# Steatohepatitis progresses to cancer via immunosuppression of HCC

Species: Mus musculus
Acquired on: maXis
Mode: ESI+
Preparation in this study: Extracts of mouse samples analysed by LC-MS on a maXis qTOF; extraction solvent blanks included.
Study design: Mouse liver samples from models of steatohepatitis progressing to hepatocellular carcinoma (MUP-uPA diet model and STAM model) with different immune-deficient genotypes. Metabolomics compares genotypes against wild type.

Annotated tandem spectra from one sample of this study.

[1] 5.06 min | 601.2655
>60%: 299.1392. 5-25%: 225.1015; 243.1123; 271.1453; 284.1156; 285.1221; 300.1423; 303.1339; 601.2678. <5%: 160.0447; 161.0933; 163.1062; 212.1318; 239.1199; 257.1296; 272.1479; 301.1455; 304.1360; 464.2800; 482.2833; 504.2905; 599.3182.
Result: Likely formula C33H36N4O7 ([M+H]+, ion C33H37N4O7+). Class: Tetrapyrroles and derivatives. Estimated probability 0.91.
Assigned peaks: 225.1015: C14H13N2O+ | 243.1123: C14H15N2O2+ | 271.1453: C16H19N2O2+ | 285.1221: C16H17N2O3+ | 299.1392: C17H19N2O3+ | 303.1339: C16H19N2O4+ | 601.2678: precursor

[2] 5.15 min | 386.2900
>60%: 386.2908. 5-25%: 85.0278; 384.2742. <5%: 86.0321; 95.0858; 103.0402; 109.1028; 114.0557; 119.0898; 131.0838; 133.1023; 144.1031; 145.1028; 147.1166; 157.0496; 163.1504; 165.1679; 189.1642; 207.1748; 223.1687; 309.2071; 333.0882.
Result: Fragments are those of a acylcarnitine. Mass fits CAR 14:1;O, C21H39NO5, as [M+H]+. The places of the oxygens and of any double bond are not determined.
Assigned peaks: 85.0278: C4H5O2+ | 95.0858: C7H11+ | 114.0557: C5H8NO2+ | 133.1023: C10H13+ | 144.1031: C7H14NO2+ | 147.1166: C11H15+ | 157.0496: C7H9O4+ | 189.1642: C14H21+ | 207.1748: C14H23O+ | 223.1687: C14H23O2+ | 309.2071: C18H29O4+ (loss of C3H11NO) | 386.2908: precursor

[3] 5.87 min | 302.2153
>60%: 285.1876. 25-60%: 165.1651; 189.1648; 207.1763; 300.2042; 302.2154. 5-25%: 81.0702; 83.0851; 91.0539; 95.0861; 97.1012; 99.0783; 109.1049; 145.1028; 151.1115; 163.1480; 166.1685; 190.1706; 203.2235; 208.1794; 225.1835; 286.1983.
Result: Composition C16H32NO2S+; not identified further. Estimated probability 0.97.
Assigned peaks: 81.0702: C6H9+ | 83.0851: C6H11+ | 91.0539: C7H7+ | 95.0861: C7H11+ | 97.1012: C7H13+ | 151.1115: C10H15O+ | 163.1480: C12H19+ | 165.1651: C12H21+ | 189.1648: C14H21+ | 285.1876: C16H29O2S+ (loss of NH3) | 302.2154: precursor

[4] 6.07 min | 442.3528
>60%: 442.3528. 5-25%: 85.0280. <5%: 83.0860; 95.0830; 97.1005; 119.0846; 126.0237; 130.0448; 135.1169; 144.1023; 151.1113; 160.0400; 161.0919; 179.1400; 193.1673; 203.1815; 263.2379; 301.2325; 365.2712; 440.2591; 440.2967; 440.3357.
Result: acylcarnitine; CAR 18:1;O; C25H47NO5; [M+H]+.
Assigned peaks: 83.0860: C6H11+ | 85.0280: C4H5O2+ | 97.1005: C7H13+ | 119.0846: C9H11+ | 135.1169: C10H15+ | 144.1023: C7H14NO2+ | 151.1113: C10H15O+ | 263.2379: C18H31O+ | 365.2712: C22H37O4+ (loss of C3H11NO) | 442.3528: precursor

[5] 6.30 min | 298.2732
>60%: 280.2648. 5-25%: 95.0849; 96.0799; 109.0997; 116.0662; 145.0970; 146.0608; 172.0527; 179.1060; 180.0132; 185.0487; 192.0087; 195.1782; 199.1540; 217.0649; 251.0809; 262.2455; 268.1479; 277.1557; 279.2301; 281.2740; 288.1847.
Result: Composition C18H36NO2+; not identified further. Estimated probability 1.00.
Assigned peaks: 95.0849: C7H11+ | 96.0799: C6H10N+ | 280.2648: C18H34NO+ (loss of H2O)

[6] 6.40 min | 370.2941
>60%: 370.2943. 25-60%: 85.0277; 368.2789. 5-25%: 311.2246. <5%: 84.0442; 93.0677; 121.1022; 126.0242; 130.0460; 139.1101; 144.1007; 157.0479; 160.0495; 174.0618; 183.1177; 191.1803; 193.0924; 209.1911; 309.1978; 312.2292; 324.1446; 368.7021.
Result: CAR 14:1, C21H39NO4, [M+H]+; acylcarnitine by its class-specific fragments. The chain is known only by its carbons and double bonds.
Assigned peaks: 84.0442: C4H6NO+ | 85.0277: C4H5O2+ | 121.1022: C9H13+ | 191.1803: C14H23+ | 209.1911: C14H25O+ | 370.2943: precursor

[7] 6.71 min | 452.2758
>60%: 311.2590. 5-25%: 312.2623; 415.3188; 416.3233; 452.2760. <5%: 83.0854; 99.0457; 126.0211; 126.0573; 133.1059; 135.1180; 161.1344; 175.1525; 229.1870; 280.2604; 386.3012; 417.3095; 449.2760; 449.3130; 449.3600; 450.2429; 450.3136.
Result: Level 3: LPE 16:1 | C21H42NO7P | [M+H]+.
Assigned peaks: 311.2590: C19H35O3+ | 452.2760: precursor

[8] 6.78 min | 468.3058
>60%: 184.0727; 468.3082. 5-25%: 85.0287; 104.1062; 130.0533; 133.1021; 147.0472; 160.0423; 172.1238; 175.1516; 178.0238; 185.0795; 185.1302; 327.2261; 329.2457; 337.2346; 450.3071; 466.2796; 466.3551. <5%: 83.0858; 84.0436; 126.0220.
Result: lysophosphatidylcholine; LPC 14:0; C22H46NO7P; [M+H]+.
Assigned peaks: 83.0858: C6H11+ | 84.0436: C4H6NO+ | 85.0287: C4H5O2+ | 104.1062: C5H14NO+ | 133.1021: C10H13+ | 184.0727: C5H15NO4P+ | 468.3082: precursor

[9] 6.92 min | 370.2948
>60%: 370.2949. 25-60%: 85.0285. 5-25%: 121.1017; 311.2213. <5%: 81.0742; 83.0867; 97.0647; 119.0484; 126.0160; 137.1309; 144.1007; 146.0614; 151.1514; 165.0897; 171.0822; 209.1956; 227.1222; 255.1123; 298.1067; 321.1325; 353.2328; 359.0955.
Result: Lipid: CAR 14:1 (C21H39NO4, [M+H]+). The chain is known only by its carbons and double bonds.
Assigned peaks: 83.0867: C6H11+ | 85.0285: C4H5O2+ | 97.0647: C6H9O+ | 119.0484: C8H7O+ | 121.1017: C9H13+ | 311.2213: C18H31O4+ (loss of C3H9N) | 370.2949: precursor

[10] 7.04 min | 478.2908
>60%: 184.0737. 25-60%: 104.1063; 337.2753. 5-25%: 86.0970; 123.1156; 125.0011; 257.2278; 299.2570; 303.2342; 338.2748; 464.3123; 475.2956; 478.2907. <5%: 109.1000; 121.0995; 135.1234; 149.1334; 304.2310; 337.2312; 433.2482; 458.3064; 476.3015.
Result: Composition C23H45NO7P+; not identified further. Class: Glycerophospholipids. Estimated probability 1.00.
Assigned peaks: 86.0970: C5H12N+ | 104.1063: C5H14NO+ | 184.0737: C5H15NO4P+ | 257.2278: C19H29+ | 299.2570: C18H35O3+ | 303.2342: C20H31O2+ | 337.2753: C21H37O3+ | 478.2907: precursor

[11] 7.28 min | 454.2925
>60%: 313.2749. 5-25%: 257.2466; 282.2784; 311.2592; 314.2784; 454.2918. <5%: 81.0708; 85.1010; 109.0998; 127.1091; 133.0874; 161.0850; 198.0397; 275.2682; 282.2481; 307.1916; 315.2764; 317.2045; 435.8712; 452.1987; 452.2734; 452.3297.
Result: [M+H]+ of LPE 16:0, C21H44NO7P (rule-based lipid annotation). Branching and the place of the chain on the backbone are not determined.
Assigned peaks: 257.2466: C16H33O2+ | 282.2784: C18H36NO+ | 311.2592: C19H35O3+ | 313.2749: C19H37O3+ | 454.2918: precursor

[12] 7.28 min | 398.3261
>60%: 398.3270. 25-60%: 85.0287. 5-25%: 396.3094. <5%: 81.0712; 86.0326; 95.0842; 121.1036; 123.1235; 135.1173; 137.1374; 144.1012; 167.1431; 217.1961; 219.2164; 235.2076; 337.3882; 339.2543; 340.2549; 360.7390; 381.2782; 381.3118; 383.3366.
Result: [M+H]+ of CAR 16:1, C23H43NO4 (rule-based lipid annotation).
Assigned peaks: 85.0287: C4H5O2+ | 135.1173: C10H15+ | 144.1012: C7H14NO2+ | 339.2543: C20H35O4+ (loss of C3H9N) | 398.3270: precursor

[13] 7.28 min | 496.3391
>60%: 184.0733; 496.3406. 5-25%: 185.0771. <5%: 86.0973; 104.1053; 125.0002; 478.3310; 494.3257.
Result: Composition C24H51NO7P+; not identified further. Class: Glycerophospholipids. Estimated probability 0.99.
Assigned peaks: 125.0002: C2H6O4P+ | 184.0733: C5H15NO4P+ | 496.3406: precursor

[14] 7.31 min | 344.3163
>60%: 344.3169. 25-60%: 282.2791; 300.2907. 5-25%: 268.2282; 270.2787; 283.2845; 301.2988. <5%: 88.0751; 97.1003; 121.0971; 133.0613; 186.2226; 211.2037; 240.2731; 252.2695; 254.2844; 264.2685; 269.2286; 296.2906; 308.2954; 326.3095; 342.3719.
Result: Likely formula C20H41NO3 ([M+H]+, ion C20H42NO3+). Estimated probability 0.71.
Possible structures for C20H41NO3 [M+H]+ (probability): 4-(hydroxymethyl)-2-methyl-6-tetradecyl-1,3-oxazinan-5-ol, CCCCCCCCCCCCCCC1OC(C)NC(CO)C1O: 0.10 | none of these: 0.90
Assigned peaks: 88.0751: C4H10NO+ | 97.1003: C7H13+ | 186.2226: C12H28N+ | 252.2695: C17H34N+ (loss of C3H8O3) | 254.2844: C17H36N+ (loss of C3H6O3) | 264.2685: C18H34N+ (loss of C2H8O3) | 270.2787: C17H36NO+ (loss of C3H6O2) | 282.2791: C18H36NO+ (loss of C2H6O2) | 300.2907: C18H38NO2+ (loss of C2H4O) | 308.2954: C20H38NO+ (loss of 2 H2O) | 344.3169: precursor

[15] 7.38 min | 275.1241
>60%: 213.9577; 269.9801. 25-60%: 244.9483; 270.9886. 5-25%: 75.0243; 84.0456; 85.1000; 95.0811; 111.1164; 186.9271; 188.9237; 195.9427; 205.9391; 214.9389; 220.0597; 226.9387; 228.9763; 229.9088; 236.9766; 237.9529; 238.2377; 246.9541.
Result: Not annotated.

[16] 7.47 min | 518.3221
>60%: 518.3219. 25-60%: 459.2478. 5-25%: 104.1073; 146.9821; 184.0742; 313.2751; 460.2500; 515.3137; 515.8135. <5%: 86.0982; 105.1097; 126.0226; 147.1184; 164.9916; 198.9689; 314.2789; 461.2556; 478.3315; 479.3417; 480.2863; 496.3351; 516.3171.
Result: Level 3: C24H50NO7P | [M+Na]+ | LPC 16:0 or isomer.
Assigned peaks: 104.1073: C5H14NO+ | 146.9821: C2H5NaO4P+ | 313.2751: C19H37O3+ | 459.2478: C21H41NaO7P+ (loss of C3H9N) | 518.3219: precursor

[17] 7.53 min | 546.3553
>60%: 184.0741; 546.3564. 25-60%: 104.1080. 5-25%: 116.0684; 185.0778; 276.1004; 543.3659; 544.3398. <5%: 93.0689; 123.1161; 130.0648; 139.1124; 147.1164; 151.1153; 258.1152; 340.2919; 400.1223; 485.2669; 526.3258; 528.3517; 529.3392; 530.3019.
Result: Level 3: LPC 20:3 | C28H52NO7P | [M+H]+. Double-bond position and branching are not determined.
Assigned peaks: 104.1080: C5H14NO+ | 184.0741: C5H15NO4P+ | 546.3564: precursor

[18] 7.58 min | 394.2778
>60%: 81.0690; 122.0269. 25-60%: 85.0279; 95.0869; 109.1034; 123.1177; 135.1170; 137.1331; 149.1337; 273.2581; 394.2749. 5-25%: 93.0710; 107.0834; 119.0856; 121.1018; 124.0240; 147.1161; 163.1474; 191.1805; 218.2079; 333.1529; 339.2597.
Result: Likely formula C23H39NO2S ([M+H]+, ion C23H40NO2S+). Class: Prenol lipids. Estimated probability 0.94.
Possible structures for C23H39NO2S [M+H]+ (probability): S-geranylgeranyl-cysteine, CC(C)=CCCC(C)=CCCC(C)=CCCC(C)=CCSCC(N)C(=O)O: 0.46 | CC(C)=CCCC(C)=CCCC(C)=CCCC(C)=CCNC(CS)C(=O)O: 0.05 | CC(C)=CCCC(C)=CCC(C=C(C)CCC=C(C)C)SCC(N)C(=O)O: 0.05 | CC(C)=CCCC(C)=CCCC(C)=CCCC(C)=CCOC(=O)C(N)CS: 0.03 | none of these: 0.41
Assigned peaks: 81.0690: C6H9+ | 85.0279: C4H5O2+ | 93.0710: C7H9+ | 119.0856: C9H11+ | 121.1018: C9H13+ | 122.0269: C3H8NO2S+ | 123.1177: C9H15+ | 135.1170: C10H15+ | 137.1331: C10H17+ | 147.1161: C11H15+ | 149.1337: C11H17+ | 163.1474: C12H19+ | 191.1805: C14H23+ | 273.2581: C20H33+ | 394.2749: precursor

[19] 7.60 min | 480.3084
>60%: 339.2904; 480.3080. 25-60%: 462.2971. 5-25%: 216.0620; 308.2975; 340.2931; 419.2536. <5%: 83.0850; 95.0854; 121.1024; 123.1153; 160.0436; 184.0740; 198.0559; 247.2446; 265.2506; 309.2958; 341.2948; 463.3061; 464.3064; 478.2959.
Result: lysophosphatidylethanolamine; LPE 18:1; C23H46NO7P; [M+H]+.
Assigned peaks: 216.0620: C5H15NO6P+ | 339.2904: C21H39O3+ | 419.2536: C21H40O6P+ (loss of C2H7NO) | 462.2971: C23H45NO6P+ (loss of H2O) | 480.3080: precursor

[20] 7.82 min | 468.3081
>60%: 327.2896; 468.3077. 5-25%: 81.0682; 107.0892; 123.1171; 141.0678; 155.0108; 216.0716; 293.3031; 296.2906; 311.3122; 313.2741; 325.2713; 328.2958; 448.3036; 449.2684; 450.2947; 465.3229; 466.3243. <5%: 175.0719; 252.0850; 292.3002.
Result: LPE 17:0, C22H46NO7P, [M+H]+; lysophosphatidylethanolamine by its class-specific fragments. The spectrum gives chain length, not branching or attachment site.
Assigned peaks: 123.1171: C9H15+ | 141.0678: C4H14O3P+ | 155.0108: C3H8O5P+ | 292.3002: C20H38N+ | 313.2741: C19H37O3+ | 327.2896: C20H39O3+ | 468.3077: precursor

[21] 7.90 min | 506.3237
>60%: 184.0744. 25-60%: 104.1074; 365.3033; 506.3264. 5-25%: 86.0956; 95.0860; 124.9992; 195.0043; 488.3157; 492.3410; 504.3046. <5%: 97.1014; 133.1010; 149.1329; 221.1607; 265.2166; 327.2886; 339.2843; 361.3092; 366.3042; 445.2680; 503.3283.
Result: Composition C25H49NO7P+; not identified further. Class: Glycerophospholipids. Estimated probability 0.99.
Assigned peaks: 86.0956: C5H12N+ | 95.0860: C7H11+ | 104.1074: C5H14NO+ | 124.9992: C2H6O4P+ | 149.1329: C11H17+ | 184.0744: C5H15NO4P+ | 195.0043: C5H8O6P+ | 365.3033: C23H41O3+ | 488.3157: C25H47NO6P+ (loss of H2O) | 506.3264: precursor

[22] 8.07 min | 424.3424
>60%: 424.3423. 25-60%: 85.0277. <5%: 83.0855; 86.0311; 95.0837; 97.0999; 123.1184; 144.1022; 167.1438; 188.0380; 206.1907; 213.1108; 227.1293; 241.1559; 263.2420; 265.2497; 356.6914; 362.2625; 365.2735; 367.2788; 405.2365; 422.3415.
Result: Composition C25H46NO4+; not identified further. Estimated probability 0.99.
Assigned peaks: 83.0855: C6H11+ | 85.0277: C4H5O2+ | 144.1022: C7H14NO2+ | 167.1438: C11H19O+ | 206.1907: C14H24N+ | 227.1293: C12H19O4+ | 424.3423: precursor

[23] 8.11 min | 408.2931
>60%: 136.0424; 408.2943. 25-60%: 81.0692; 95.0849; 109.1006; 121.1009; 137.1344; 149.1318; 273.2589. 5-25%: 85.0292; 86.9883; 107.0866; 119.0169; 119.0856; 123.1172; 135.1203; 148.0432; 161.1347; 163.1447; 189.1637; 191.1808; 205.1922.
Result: Likely formula C24H41NO2S ([M+H]+, ion C24H42NO2S+). Class: Prenol lipids. Estimated probability 0.92.
Possible structures for C24H41NO2S [M+H]+ (probability): COC(=O)C(N)CSCC=C(C)CCC=C(C)CCC=C(C)CCC=C(C)C: 0.33 | COC(=O)C(CS)NCC=C(C)CCC=C(C)CCC=C(C)CCC=C(C)C: 0.05 | COC(=O)C(N)CSC(C=C(C)CCC=C(C)C)CC=C(C)CCC=C(C)C: 0.03 | none of these: 0.59
Assigned peaks: 81.0692: C6H9+ | 85.0292: C4H5O2+ | 95.0849: C7H11+ | 107.0866: C8H11+ | 109.1006: C8H13+ | 119.0169: C4H7O2S+ | 119.0856: C9H11+ | 121.1009: C9H13+ | 123.1172: C9H15+ | 136.0424: C4H10NO2S+ | 148.0432: C5H10NO2S+ | 149.1318: C11H17+ | 189.1637: C14H21+ | 191.1808: C14H23+ | 273.2589: C20H33+ | 408.2943: precursor

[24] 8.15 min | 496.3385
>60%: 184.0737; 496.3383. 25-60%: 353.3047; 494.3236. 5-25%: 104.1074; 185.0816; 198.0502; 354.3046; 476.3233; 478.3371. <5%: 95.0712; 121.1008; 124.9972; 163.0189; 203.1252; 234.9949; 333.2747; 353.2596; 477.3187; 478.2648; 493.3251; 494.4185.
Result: lysophosphatidylcholine; LPC 16:0; C24H50NO7P; [M+H]+. The spectrum gives chain length, not branching or attachment site.
Assigned peaks: 104.1074: C5H14NO+ | 184.0737: C5H15NO4P+ | 185.0816: C9H13O4+ | 353.3047: C22H41O3+ | 496.3383: precursor

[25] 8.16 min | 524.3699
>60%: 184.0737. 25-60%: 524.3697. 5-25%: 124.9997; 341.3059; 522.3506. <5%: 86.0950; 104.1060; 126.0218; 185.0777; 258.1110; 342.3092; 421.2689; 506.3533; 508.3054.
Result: Lipid: LPC 18:0 (C26H54NO7P, [M+H]+).
Assigned peaks: 124.9997: C2H6O4P+ | 184.0737: C5H15NO4P+ | 341.3059: C21H41O3+ | 524.3697: precursor
